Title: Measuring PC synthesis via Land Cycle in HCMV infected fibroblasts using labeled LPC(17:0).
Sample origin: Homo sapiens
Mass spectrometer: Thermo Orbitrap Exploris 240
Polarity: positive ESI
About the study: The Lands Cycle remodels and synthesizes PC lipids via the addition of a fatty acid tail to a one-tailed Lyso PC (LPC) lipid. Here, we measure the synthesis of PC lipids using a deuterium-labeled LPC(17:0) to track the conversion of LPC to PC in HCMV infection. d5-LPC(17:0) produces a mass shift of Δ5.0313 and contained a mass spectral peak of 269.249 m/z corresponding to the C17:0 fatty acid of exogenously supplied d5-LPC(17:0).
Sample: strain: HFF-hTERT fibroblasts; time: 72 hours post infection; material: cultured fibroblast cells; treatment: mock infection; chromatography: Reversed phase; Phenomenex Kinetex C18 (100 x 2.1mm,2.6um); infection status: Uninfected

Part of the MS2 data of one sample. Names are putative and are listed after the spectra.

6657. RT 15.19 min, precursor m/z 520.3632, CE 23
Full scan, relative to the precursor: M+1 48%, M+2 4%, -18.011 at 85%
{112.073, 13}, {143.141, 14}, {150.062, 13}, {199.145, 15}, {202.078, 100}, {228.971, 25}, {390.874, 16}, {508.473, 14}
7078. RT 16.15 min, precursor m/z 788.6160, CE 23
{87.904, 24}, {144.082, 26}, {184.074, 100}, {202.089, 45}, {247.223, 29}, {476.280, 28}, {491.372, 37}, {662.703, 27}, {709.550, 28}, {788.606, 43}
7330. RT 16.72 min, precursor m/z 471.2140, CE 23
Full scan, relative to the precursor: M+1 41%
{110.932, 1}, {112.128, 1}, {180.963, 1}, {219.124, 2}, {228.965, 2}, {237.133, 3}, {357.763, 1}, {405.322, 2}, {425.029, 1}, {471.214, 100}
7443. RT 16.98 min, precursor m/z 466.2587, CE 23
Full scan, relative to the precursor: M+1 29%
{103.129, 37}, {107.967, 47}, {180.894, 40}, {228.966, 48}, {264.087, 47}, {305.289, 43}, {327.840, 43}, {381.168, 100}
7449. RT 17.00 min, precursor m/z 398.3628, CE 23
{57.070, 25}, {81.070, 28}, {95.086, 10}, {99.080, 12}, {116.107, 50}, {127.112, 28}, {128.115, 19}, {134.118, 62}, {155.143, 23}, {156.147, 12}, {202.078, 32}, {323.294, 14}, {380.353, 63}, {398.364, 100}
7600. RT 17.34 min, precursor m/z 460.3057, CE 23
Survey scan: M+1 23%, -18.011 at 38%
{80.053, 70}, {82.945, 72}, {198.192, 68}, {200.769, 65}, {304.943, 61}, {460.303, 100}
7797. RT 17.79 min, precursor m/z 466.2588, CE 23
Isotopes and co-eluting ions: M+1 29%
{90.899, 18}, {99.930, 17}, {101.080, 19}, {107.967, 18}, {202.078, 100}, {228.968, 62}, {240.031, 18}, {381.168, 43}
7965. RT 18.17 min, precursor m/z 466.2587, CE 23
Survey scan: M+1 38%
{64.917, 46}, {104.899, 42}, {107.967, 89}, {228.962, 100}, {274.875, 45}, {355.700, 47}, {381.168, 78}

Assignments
6657 (520.3632): No annotation.
7078 (788.6160): PC 36:1, C44H86NO8P, [M+H]+; phosphatidylcholine by its class-specific fragments. Only the total of carbons and double bonds is known.
Peak formulas, by exact mass: m/z 184.074 C5H15NO4P+
7330 (471.2140): Not annotated.
7443 (466.2587): Unknown.
7449 (398.3628): Ion C24H48NO3+, likely [M+H]+ of C24H47NO3; structure open. Class: Fatty Acyls.
Peak formulas, by exact mass: m/z 57.070 C4H9+ | m/z 81.070 C6H9+ | m/z 95.086 C7H11+ | m/z 99.080 C6H11O+ | m/z 116.107 C6H14NO+ | m/z 127.112 C8H15O+ | m/z 134.118 C6H16NO2+ | m/z 155.143 C10H19O+ | m/z 323.294 C21H39O2+ (loss of C3H9NO) | m/z 380.353 C24H46NO2+ (loss of H2O) | m/z 398.364 C24H48NO3+ (precursor)
7600 (460.3057): Unknown.
7797 (466.2588): Not annotated.
7965 (466.2587): Not annotated.
